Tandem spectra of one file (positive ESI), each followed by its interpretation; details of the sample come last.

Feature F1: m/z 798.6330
strong (>30%): 184.0726 [C5H15NO4P+]
medium (5-30%): 86.0957 [C5H12N+] 124.9990 [C2H6O4P+] 198.0882 [C6H17NO4P+]
weak (<5%): 60.0803 [C3H10N+] 67.0535 71.0723 98.9838 104.1062 139.0143
ID: ether phosphatidylcholine; PC O-38:3; C46H88NO7P; [M+H]+. Retention 13.8 min.

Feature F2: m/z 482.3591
strong (>30%): 104.1065 [C5H14NO+]
medium (5-30%): 60.0806 [C3H10N+] 86.0960 [C5H12N+] 105.1099 124.9995 [C2H6O4P+] 184.0730
weak (<5%): 57.0697 [C4H9+] 75.0437 [C3H7O2+] 87.0994 185.0764
ID: [M+H]+ of LPC O-16:0, C24H52NO6P; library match, given at the level the spectrum supports. Retention 13.5 min.

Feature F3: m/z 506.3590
strong (>30%): 86.0955 [C5H12N+] 104.1059 [C5H14NO+] 105.1094 124.9987 [C2H6O4P+] 184.0720 [C5H15NO4P+]
medium (5-30%): 87.0989 181.0249 [C5H10O5P+] 185.0753 186.0765 240.0978 [C8H19NO5P+]
ID: Lipid LPC O-18:2 (C26H52NO6P, [M+H]+); chains and positions are not fixed. Confidence 0.90. Retention 13.5 min.

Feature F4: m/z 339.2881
strong (>30%): 55.0538 [C4H7+] 57.0331 [C3H5O+] 57.0694 [C4H9+] 67.0536 [C5H7+] 69.0693 [C5H9+] 81.0692 [C6H9+] 83.0848 [C6H11+] 95.0847 [C7H11+] 97.1004 [C7H13+] 339.2881 [C21H39O3+ precursor]
ID: C21H39O3+; most likely C21H40O4 as [M+H-H2O]+. No structure assigned. Confidence 0.98. Retention 13.7 min.

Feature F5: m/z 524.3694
strong (>30%): 104.1062 [C5H14NO+] 184.0725 [C5H15NO4P+]
medium (5-30%): 60.0802 [C3H10N+] 86.0957 [C5H12N+] 105.1096 124.9990 [C2H6O4P+] 185.0757 507.3633
weak (<5%): 87.0990 342.3064
ID: lysophosphatidylcholine; LPC 18:0; C26H54NO7P; [M+H]+. Retention 13.7 min.

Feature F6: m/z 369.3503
strong (>30%): 69.0692 [C5H9+] 81.0690 [C6H9+] 83.0846 [C6H11+] 95.0845 [C7H11+] 109.1001 [C8H13+] 135.1157 [C10H15+] 147.1157 [C11H15+] 148.1191 161.1312 [C12H17+] 162.1346
ID: The ion is C27H45+. Likely class: Steroids and steroid derivatives. Confidence 1.00. Retention 13.7 min.

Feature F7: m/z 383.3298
strong (>30%): 383.3287 [C27H43O+ precursor]
medium (5-30%): 57.0695 [C4H9+] 81.0693 [C6H9+] 95.0849 [C7H11+] 109.1004 [C8H13+] 135.1160 [C10H15+] 161.0951 [C11H13O+] 163.1472 [C12H19+] 175.1107 [C12H15O+] 247.2407 [C18H31+]
ID: C27H43O+; most likely C27H42O as [M+H]+. No structure assigned. Confidence 0.82. Retention 13.7 min.
Chance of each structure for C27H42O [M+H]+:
- 3,5-cholestadien-7-one, CC(C)CCCC(C)C1CCC2C3C(=O)C=C4C=CCCC4(C)C3CCC12C, p=20%
- CC(C)CCCC(C)C1CCC2C3=CC=C4CC(=O)CCC4(C)C3CCC21C, p=18%
- other, p=62%

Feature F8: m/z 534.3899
strong (>30%): 104.1062 [C5H14NO+]
medium (5-30%): 60.0804 [C3H10N+] 86.0957 [C5H12N+] 105.1096 124.9988 [C2H6O4P+] 167.0546 184.0722 [C5H15NO4P+] 299.0601
weak (<5%): 185.0770 359.0254
ID: The ion is C28H57NO6P+. Confidence 0.96. Retention 13.7 min.

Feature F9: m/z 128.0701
strong (>30%): 70.0645 [C4H8N+] 100.0749 [C5H10NO+]
medium (5-30%): 82.0644 [C5H8N+] 83.0722 128.0699 [C6H10NO2+ precursor]
weak (<5%): 55.0412 55.0538 57.0443 68.0489 102.0454
ID: The ion is C6H10NO2+. Confidence 0.99. Retention 13.8 min.
Chance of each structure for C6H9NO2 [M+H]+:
- 5,6,7,7a-tetrahydro-3H-pyrrolo[1,2-c][1,3]oxazol-1-one, O=C1OCN2CCCC12, p=21%
- other, p=79%

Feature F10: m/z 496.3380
strong (>30%): 104.1064 [C5H14NO+] 184.0726 [C5H15NO4P+]
medium (5-30%): 86.0960 [C5H12N+] 124.9992 [C2H6O4P+] 478.3271 [C24H49NO6P+] 496.3380 [C24H51NO7P+ precursor]
weak (<5%): 57.0697 60.0805 [C3H10N+] 95.0850 313.2726
ID: Level 3: LPC 16:0 | C24H50NO7P | [M+H]+. Retention 13.4 min.

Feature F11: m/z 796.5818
strong (>30%): 184.0725 [C5H15NO4P+]
medium (5-30%): 86.0957 [C5H12N+] 104.1062 [C5H14NO+] 124.9990 [C2H6O4P+] 185.0758 186.0772 198.0881 [C6H17NO4P+]
weak (<5%): 60.0803 [C3H10N+] 87.0991 139.0148
ID: The ion is C45H83NO8P+. Confidence 0.98. Retention 13.6 min.

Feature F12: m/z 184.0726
strong (>30%): 86.0957 [C5H12N+] 124.9990 [C2H6O4P+] 184.0725 [C5H15NO4P+ precursor]
medium (5-30%): 60.0803 [C3H10N+] 71.0723 98.9834 [H4O4P+] 104.1062 [C5H14NO+]
weak (<5%): 56.0491 58.0647
ID: The ion is C5H15NO4P+. Possibly formed in the source. Confidence 1.00. Retention 13.4 min.

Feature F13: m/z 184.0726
strong (>30%): 86.0957 [C5H12N+] 124.9990 [C2H6O4P+] 184.0726 [C5H15NO4P+ precursor]
medium (5-30%): 60.0803 [C3H10N+] 71.0724 98.9835 [H4O4P+] 104.1063 [C5H14NO+]
weak (<5%): 58.0648
ID: The ion is C5H15NO4P+. Confidence 1.00. Retention 13.6 min.

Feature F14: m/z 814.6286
strong (>30%): 184.0725 [C5H15NO4P+]
medium (5-30%): 86.0957 [C5H12N+] 124.9990 [C2H6O4P+] 185.0758 186.0770
weak (<5%): 60.0802 71.0723 87.0991 98.9834 104.1060
ID: Level 3: PC 38:2 | C46H88NO8P | [M+H]+. Retention 13.4 min.

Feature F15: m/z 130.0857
strong (>30%): 55.0538 [C4H7+] 84.0801 [C5H10N+]
medium (5-30%): 56.0491 [C3H6N+] 72.0802 [C4H10N+] 84.0437 [C4H6NO+] 102.0906 [C5H12NO+] 130.0853 [C6H12NO2+ precursor]
weak (<5%): 57.0694 [C4H9+] 67.0537 [C5H7+] 82.0645 [C5H8N+]
ID: The ion is C6H12NO2+. Confidence 1.00. Retention 13.8 min.

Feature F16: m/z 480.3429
strong (>30%): 86.0959 [C5H12N+] 104.1064 [C5H14NO+] 105.1098 124.9992 [C2H6O4P+] 184.0727 [C5H15NO4P+]
medium (5-30%): 60.0805 [C3H10N+] 87.0993 181.0253 [C5H10O5P+] 185.0759 186.0773
ID: The ion is C24H51NO6P+. Likely class: Glycerophospholipids. Confidence 1.00. Retention 13.4 min.

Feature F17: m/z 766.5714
strong (>30%): 184.0726 [C5H15NO4P+]
medium (5-30%): 86.0957 [C5H12N+] 124.9990 [C2H6O4P+] 185.0758 186.0771
weak (<5%): 60.0803 71.0723 87.0991 98.9836 104.1062
ID: Lipid: PC O-36:5 (C44H80NO7P, [M+H]+). Retention 13.8 min.

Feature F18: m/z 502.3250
strong (>30%): 86.0957 [C5H12N+] 104.1061 [C5H14NO+] 443.2512 [C21H41NaO6P+]
medium (5-30%): 146.9808 [C2H5NaO4P+] 163.0144 502.3259 [C24H50NNaO6P+ precursor]
weak (<5%): 60.0803 71.0723 124.9989 184.0721
ID: The ion is C24H50NNaO6P+. Confidence 1.00. Retention 13.4 min.

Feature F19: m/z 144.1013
strong (>30%): 56.0490 [C3H6N+] 69.0693 [C5H9+] 70.0646 [C4H8N+] 88.0386 [C3H6NO2+] 98.0592 [C5H8NO+] 98.0956 [C6H12N+]
medium (5-30%): 84.0437 [C4H6NO+] 86.0957 [C5H12N+] 115.0535 116.1061 [C6H14NO+]
ID: The ion is C7H14NO2+. Confidence 0.99. Retention 13.8 min.

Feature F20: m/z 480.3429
strong (>30%): 86.0958 [C5H12N+] 104.1063 [C5H14NO+] 124.9991 [C2H6O4P+] 184.0724 [C5H15NO4P+]
medium (5-30%): 60.0804 [C3H10N+] 87.0992 105.1097 181.0251 [C5H10O5P+] 185.0756 240.0983 [C8H19NO5P+]
ID: The ion is C24H51NO6P+. Confidence 1.00. Retention 13.4 min.

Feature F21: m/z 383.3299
strong (>30%): 383.3299 [C27H43O+ precursor]
medium (5-30%): 69.0693 [C5H9+] 81.0693 [C6H9+] 95.0849 [C7H11+] 109.1004 [C8H13+] 135.1161 [C10H15+] 161.0952 [C11H13O+] 163.1473 [C12H19+] 175.1109 [C12H15O+] 247.2411 [C18H31+]
ID: C27H43O+; most likely C27H42O as [M+H]+. No structure assigned. Confidence 0.82. Retention 13.5 min.
Chance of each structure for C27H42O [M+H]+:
- 3,5-cholestadien-7-one, CC(C)CCCC(C)C1CCC2C3C(=O)C=C4C=CCCC4(C)C3CCC12C, p=20%
- CC(C)CCCC(C)C1CCC2C3=CC=C4CC(=O)CCC4(C)C3CCC21C, p=18%
- other, p=62%

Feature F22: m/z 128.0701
strong (>30%): 55.0538 [C4H7+] 84.0801 [C5H10N+]
medium (5-30%): 56.0491 [C3H6N+] 72.0802 [C4H10N+] 84.0437 [C4H6NO+] 102.0906
weak (<5%): 57.0694 67.0537 [C5H7+] 82.0644 116.9711
ID: The ion is C6H10NO2+. Confidence 0.99. Retention 13.4 min.

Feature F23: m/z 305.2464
strong (>30%): 67.0537 [C5H7+] 69.0693 [C5H9+] 79.0536 [C6H7+] 81.0692 [C6H9+] 93.0691 [C7H9+] 95.0848 [C7H11+] 107.0847 [C8H11+] 121.1003 [C9H13+] 122.1037 222.1562
ID: The ion is C20H33O2+. Confidence 1.00. Retention 13.7 min.

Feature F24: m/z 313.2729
strong (>30%): 57.0330 [C3H5O+] 57.0693 [C4H9+] 71.0848 [C5H11+] 85.1003 [C6H13+] 313.2724 [C19H37O3+ precursor]
medium (5-30%): 69.0692 [C5H9+] 81.0691 [C6H9+] 83.0847 [C6H11+] 95.0846 [C7H11+] 109.1002 [C8H13+]
ID: The ion is C19H37O3+. Confidence 1.00. Retention 13.5 min.

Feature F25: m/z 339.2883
strong (>30%): 55.0537 [C4H7+] 57.0330 [C3H5O+] 57.0693 [C4H9+] 67.0536 [C5H7+] 69.0692 [C5H9+] 81.0691 [C6H9+] 83.0847 [C6H11+] 95.0846 [C7H11+] 97.1003 [C7H13+] 339.2885 [C21H39O3+ precursor]
ID: The ion is C21H39O3+. Confidence 1.00. Retention 13.5 min.

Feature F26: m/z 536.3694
strong (>30%): 104.1062 [C5H14NO+] 184.0725 [C5H15NO4P+]
medium (5-30%): 86.0957 [C5H12N+] 105.1096 124.9990 [C2H6O4P+] 185.0757
weak (<5%): 60.0803 [C3H10N+] 87.0990 339.2499 [C20H35O4+] 519.3638
ID: Lipid: LPC 19:1 (C27H54NO7P, [M+H]+). Retention 13.5 min.

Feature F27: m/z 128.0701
strong (>30%): 70.0645 [C4H8N+] 100.0749 [C5H10NO+]
medium (5-30%): 82.0644 [C5H8N+] 128.0701 [C6H10NO2+ precursor]
weak (<5%): 55.0412 55.0538 57.0443 68.0489 83.0723 102.0455
ID: The ion is C6H10NO2+. Confidence 0.99. Retention 13.6 min.
Chance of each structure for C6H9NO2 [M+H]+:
- 5,6,7,7a-tetrahydro-3H-pyrrolo[1,2-c][1,3]oxazol-1-one, O=C1OCN2CCCC12, p=21%
- other, p=79%

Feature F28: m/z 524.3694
strong (>30%): 104.1063 [C5H14NO+] 184.0723 [C5H15NO4P+]
medium (5-30%): 86.0958 [C5H12N+] 506.3578 [C26H53NO6P+] 524.3685 [C26H55NO7P+ precursor]
weak (<5%): 57.0695 60.0804 [C3H10N+] 124.9989 258.1090 341.3039
ID: [M+H]+ of LPC 18:0, C26H54NO7P (rule-based lipid annotation). Retention 13.7 min.

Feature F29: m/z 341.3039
strong (>30%): 57.0694 [C4H9+] 71.0849 [C5H11+] 85.1004 [C6H13+] 95.0847 [C7H11+] 341.3045 [C21H41O3+ precursor]
medium (5-30%): 57.0330 [C3H5O+] 73.0462 81.0692 [C6H9+] 83.0848 [C6H11+] 91.0566
ID: The ion is C21H41O3+. Possibly formed in the source. Confidence 1.00. Retention 13.7 min.

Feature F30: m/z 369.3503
strong (>30%): 81.0694 [C6H9+] 95.0850 [C7H11+] 109.1006 [C8H13+] 135.1161 [C10H15+] 147.1161 [C11H15+] 161.1316 [C12H17+] 369.3497 [C27H45+ precursor]
medium (5-30%): 83.0850 [C6H11+] 149.1317 [C11H17+] 175.1473 [C13H19+]
ID: The ion is C27H45+. Confidence 1.00. Retention 13.7 min.

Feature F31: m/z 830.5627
strong (>30%): 86.0956 [C5H12N+] 146.9809 [C2H5NaO4P+] 184.0724 647.5000 [C43H67O4+]
medium (5-30%): 57.0693 [C4H9+] 67.0536 [C5H7+] 71.0723 71.0849 [C5H11+] 185.0757 771.4929
ID: The ion is C46H82NNaO8P+. Confidence 0.92. Retention 13.8 min.

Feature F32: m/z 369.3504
strong (>30%): 81.0690 [C6H9+] 95.0845 [C7H11+] 109.1001 [C8H13+] 135.1155 [C10H15+] 147.1156 [C11H15+] 161.1311 [C12H17+] 369.3499 [C27H45+ precursor]
medium (5-30%): 57.0693 [C4H9+] 83.0846 [C6H11+] 149.1313 [C11H17+]
ID: The ion is C27H45+. Confidence 1.00. Retention 13.4 min.

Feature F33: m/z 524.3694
strong (>30%): 104.1062 [C5H14NO+] 184.0726 [C5H15NO4P+] 185.0759
medium (5-30%): 86.0957 [C5H12N+] 87.0991 105.1096 106.1108 124.9989 [C2H6O4P+] 186.0771 508.3663
ID: lysophosphatidylcholine; LPC 18:0; C26H54NO7P; [M+H]+. Retention 13.7 min.

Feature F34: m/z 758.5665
strong (>30%): 184.0725 [C5H15NO4P+]
medium (5-30%): 86.0956 [C5H12N+] 124.9990 [C2H6O4P+] 185.0757 186.0768
weak (<5%): 60.0803 71.0725 87.0991 104.1061 [C5H14NO+] 198.0883
ID: phosphatidylcholine; PC 34:2; C42H80NO8P; [M+H]+. Retention 13.4 min.

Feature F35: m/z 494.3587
strong (>30%): 104.1062 [C5H14NO+] 184.0726 [C5H15NO4P+]
medium (5-30%): 60.0803 [C3H10N+] 86.0957 [C5H12N+] 124.9991 [C2H6O4P+]
weak (<5%): 57.0694 71.0850 85.1005 313.2731 478.3282
ID: Lipid LPC O-17:1 (C25H52NO6P, [M+H]+); chains and positions are not fixed. Confidence 0.92. Retention 13.6 min.

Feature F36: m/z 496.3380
strong (>30%): 104.1061 [C5H14NO+] 184.0725 [C5H15NO4P+]
medium (5-30%): 86.0956 [C5H12N+] 105.1096 124.9990 [C2H6O4P+] 185.0756 479.3336
weak (<5%): 60.0802 [C3H10N+] 87.0991 314.2713
ID: LPC 16:0, C24H50NO7P, [M+H]+; lysophosphatidylcholine by its class-specific fragments. Retention 13.4 min.

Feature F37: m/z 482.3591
strong (>30%): 104.1064 [C5H14NO+] 105.1098
medium (5-30%): 60.0805 [C3H10N+] 86.0959 [C5H12N+] 106.1114 124.9992 [C2H6O4P+] 184.0726 [C5H15NO4P+] 185.0759 186.0771
weak (<5%): 87.0993
ID: [M+H]+ of LPC O-16:0, C24H52NO6P; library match, given at the level the spectrum supports. The spectrum gives chain length, not branching or attachment site. Retention 13.5 min.

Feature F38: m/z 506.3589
strong (>30%): 86.0955 [C5H12N+] 163.0141 [C5H8O4P+]
medium (5-30%): 57.0693 [C4H9+] 71.0722 87.0989 124.9987 [C2H6O4P+] 164.0175 181.0247 [C5H10O5P+] 184.0721 [C5H15NO4P+] 448.2881
ID: The ion is C26H53NO6P+. Confidence 0.97. Retention 13.7 min.

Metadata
Organism or sample type: Homo sapiens
Acquired on: Orbitrap Fusion Lumos
Study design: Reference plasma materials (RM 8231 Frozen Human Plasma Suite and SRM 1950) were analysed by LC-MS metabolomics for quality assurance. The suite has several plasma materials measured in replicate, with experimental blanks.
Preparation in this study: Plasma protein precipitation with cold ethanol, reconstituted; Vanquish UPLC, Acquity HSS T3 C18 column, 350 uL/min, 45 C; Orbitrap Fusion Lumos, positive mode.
Extract: cold ethanol protein precipitation
Group: suite 3 material B
Material: plasma (NIST RM 8231 suite)
Method: C18 HSS T3, positive mode
Title: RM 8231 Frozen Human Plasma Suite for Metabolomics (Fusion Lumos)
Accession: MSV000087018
